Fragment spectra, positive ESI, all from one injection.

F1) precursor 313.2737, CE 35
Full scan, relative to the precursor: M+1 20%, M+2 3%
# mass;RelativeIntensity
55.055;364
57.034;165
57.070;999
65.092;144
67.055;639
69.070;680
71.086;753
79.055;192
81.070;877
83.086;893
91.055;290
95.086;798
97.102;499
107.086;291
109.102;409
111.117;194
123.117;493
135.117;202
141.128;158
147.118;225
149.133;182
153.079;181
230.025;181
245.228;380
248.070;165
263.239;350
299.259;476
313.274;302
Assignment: Composition C19H37O3+; not identified further. Class: Fatty Acyls. (p = 1.00). RT 10.8 min.

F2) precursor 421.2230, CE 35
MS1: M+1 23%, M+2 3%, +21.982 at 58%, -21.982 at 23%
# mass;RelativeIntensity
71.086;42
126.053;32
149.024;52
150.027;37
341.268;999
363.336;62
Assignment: Assigned ions: 341.268 C18H38NaO4+, 71.086 C5H11+. Likely formula C18H38O7S ([M+Na]+, ion C18H38NaO7S+). Class: Organic sulfuric acids and derivatives. (p = 0.92). RT 10.7 min.
Ranked candidates for C18H38O7S [M+Na]+: 2-[2-(2-dodecoxyethoxy)ethoxy]ethyl hydrogen sulfate, CCCCCCCCCCCCOCCOCCOCCOS(=O)(=O)O: 0.52; not listed: 0.48

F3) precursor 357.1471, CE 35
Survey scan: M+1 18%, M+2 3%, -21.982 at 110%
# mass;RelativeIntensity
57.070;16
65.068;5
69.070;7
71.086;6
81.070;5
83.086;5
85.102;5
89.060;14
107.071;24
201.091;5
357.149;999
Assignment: Composition C24H21O3+; not identified further. Possibly formed in the source. (p = 0.90). RT 10.6 min.

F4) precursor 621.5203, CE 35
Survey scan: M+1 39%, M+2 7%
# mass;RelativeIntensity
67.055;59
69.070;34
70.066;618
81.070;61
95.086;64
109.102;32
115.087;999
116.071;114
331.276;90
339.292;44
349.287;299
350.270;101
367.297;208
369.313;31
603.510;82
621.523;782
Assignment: Likely formula C37H68N2O5 ([M+H]+, ion C37H69N2O5+). (p = 0.98). RT 10.8 min.
Ranked candidates for C37H68N2O5 [M+H]+: CCCCCCC=CCCCCCCCC(=O)OC(C=CCCCCCC)CCCCCCC(=O)NC(CCCN)C(=O)O: 0.49; not listed: 0.51

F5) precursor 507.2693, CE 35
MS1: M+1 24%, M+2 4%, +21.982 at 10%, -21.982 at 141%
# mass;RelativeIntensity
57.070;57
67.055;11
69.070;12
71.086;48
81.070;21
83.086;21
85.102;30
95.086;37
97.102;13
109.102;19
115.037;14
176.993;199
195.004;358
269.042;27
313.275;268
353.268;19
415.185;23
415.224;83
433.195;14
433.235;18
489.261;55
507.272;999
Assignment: [M+Na]+ of LPG 16:0, C22H45O9P. (p = 0.92). RT 11.2 min.

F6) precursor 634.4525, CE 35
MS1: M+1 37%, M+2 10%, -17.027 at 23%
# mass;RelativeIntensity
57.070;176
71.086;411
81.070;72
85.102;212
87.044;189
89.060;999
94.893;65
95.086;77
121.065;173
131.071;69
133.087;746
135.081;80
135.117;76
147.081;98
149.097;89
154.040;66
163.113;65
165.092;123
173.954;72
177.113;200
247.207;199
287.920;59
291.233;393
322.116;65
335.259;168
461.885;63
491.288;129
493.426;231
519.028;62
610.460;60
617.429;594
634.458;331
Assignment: Level 3: C33H60O10 | [M+NH4]+ | Nonoxynol-9 or isomer | CCCCCCCCCc1ccc(OCCOCCOCCOCCOCCOCCOCCOCCOCCO)cc1. Belongs to Benzenoids / Phenol ethers. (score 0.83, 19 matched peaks). RT 10.9 min.

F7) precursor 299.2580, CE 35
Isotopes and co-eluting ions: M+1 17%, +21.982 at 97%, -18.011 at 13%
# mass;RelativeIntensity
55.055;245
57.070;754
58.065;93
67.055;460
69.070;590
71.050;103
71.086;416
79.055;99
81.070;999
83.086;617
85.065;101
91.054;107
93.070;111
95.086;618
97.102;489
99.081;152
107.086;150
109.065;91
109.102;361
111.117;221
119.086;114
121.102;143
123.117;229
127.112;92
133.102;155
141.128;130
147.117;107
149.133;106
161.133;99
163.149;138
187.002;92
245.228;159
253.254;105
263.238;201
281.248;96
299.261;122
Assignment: Fragment formulas: 95.086 C7H11+, 83.086 C6H11+, 81.070 C6H9+, 57.070 C4H9+. Composition C18H35O3+; not identified further. Class: Fatty Acyls. (p = 1.00) Co-elutes with F1, which gives this ion as a fragment: possibly formed in the source. RT 10.8 min.

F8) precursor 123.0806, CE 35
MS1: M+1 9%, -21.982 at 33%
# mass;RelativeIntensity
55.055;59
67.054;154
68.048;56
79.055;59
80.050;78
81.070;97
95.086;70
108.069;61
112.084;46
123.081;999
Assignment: Likely formula C8H10O ([M+H]+, ion C8H11O+). (p = 0.97). RT 10.5 min.
Ranked candidates for C8H10O [M+H]+: 1-Phenylethanol, CC(O)c1ccccc1: 0.03; 2-Methylbenzyl alcohol, Cc1ccccc1CO: 0.03; 3-methylbenzyl alcohol, Cc1cccc(CO)c1: 0.03; 4-Methylbenzyl alcohol, Cc1ccc(CO)cc1: 0.03; 2-Phenylethanol, OCCc1ccccc1: 0.03; not listed: 0.85

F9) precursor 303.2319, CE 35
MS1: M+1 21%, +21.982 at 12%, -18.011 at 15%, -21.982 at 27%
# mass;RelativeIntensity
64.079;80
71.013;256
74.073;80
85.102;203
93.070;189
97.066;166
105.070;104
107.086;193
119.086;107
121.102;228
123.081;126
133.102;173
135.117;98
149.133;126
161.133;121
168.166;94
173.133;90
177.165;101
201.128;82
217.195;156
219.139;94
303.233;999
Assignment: Composition C20H31O2+; not identified further. (p = 0.99). RT 10.8 min.

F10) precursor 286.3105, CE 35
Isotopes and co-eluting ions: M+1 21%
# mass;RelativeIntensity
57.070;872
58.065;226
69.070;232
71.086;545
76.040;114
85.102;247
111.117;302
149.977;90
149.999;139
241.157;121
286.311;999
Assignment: Composition C18H40NO+; not identified further. (p = 1.00). RT 10.6 min.

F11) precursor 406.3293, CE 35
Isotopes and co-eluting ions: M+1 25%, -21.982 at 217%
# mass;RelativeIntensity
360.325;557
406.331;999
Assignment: Composition C23H45NNaO3+; not identified further. (p = 0.92). RT 10.5 min.
Ranked candidates for C23H45NO3 [M+Na]+: Serinolamide A, CCCCCCCCCCCCCC=CCCC(=O)N(C)C(CO)COC: 0.18; 11-(dodecanoylamino)undecanoic acid, CCCCCCCCCCCC(=O)NCCCCCCCCCCC(=O)O: 0.03; not listed: 0.79

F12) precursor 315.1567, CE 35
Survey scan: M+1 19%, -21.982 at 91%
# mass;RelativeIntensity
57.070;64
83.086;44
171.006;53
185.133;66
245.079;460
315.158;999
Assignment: Main product ions: 245.079 C12H14NaO4+, 185.133 C14H17+, 83.086 C6H11+, 57.070 C4H9+. Likely formula C17H24O4 ([M+Na]+, ion C17H24NaO4+). (p = 0.95). RT 10.5 min.

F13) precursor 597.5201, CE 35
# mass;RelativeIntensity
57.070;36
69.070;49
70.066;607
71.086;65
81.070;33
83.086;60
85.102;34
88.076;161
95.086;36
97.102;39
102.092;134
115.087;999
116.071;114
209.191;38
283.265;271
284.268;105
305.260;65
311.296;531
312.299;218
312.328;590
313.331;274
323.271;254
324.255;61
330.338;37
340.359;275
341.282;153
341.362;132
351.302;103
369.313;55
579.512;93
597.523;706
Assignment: Likely formula C35H68N2O5 ([M+H]+, ion C35H69N2O5+). (p = 0.99). RT 11.3 min.
Ranked candidates for C35H68N2O5 [M+H]+: CCCCCCCCCCCCCCCC(=O)OC(CCCCCC)CCCCCCC(=O)NC(CCCN)C(=O)O: 0.14; CCCCCCCCCCCCCCCC(=O)OC(CCCCCCCCCCC)CC(=O)NC(CCCN)C(=O)O (in silico): 0.07; not listed: 0.79

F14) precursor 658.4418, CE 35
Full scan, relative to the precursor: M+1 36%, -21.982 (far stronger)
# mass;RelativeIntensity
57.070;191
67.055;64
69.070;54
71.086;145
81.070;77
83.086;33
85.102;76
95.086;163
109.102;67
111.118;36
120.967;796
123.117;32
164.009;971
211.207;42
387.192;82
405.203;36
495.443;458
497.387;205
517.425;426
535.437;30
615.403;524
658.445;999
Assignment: Likely formula C33H66NO8P ([M+Na]+, ion C33H66NNaO8P+). Class: Glycerophospholipids. (p = 0.96). RT 11.2 min.

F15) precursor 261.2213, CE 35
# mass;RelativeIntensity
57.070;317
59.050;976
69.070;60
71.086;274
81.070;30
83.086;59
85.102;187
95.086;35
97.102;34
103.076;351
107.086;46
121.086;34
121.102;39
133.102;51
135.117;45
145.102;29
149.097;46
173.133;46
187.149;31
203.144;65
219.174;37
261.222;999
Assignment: Composition C18H29O+; not identified further. (p = 0.92). RT 11.0 min.

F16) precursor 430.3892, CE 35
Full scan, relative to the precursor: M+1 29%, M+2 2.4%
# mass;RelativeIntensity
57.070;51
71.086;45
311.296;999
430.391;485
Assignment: Composition C25H52NO4+; not identified further. Class: Fatty Acyls. (p = 0.93). RT 10.6 min.

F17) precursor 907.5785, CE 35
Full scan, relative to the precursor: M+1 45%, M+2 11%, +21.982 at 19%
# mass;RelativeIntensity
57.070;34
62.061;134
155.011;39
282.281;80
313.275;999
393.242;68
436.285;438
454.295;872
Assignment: Composition C42H89N2O14P2+; not identified further. Class: Glycerophospholipids. (p = 0.99). RT 11.1 min.

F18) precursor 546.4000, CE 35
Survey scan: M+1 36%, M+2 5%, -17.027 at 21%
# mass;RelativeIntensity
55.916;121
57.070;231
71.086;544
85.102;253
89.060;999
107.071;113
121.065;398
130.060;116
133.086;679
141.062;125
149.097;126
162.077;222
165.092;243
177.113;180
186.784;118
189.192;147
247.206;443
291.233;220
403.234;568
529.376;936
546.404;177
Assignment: Fragments: 529.376 C29H53O8+, 403.234 C20H35O8+. Composition C29H56NO8+; not identified further. (p = 1.00). RT 11.0 min.

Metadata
Source: Vibrio cholerae
Instrument: Thermo Fusion Orbitrap
Study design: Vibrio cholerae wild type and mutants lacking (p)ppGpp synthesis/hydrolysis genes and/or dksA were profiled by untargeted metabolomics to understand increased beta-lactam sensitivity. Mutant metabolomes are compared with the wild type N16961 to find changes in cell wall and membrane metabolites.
Strain: N16961 background
Material: bacterial cells
Method: rp pos
Genotype: wild type
Study: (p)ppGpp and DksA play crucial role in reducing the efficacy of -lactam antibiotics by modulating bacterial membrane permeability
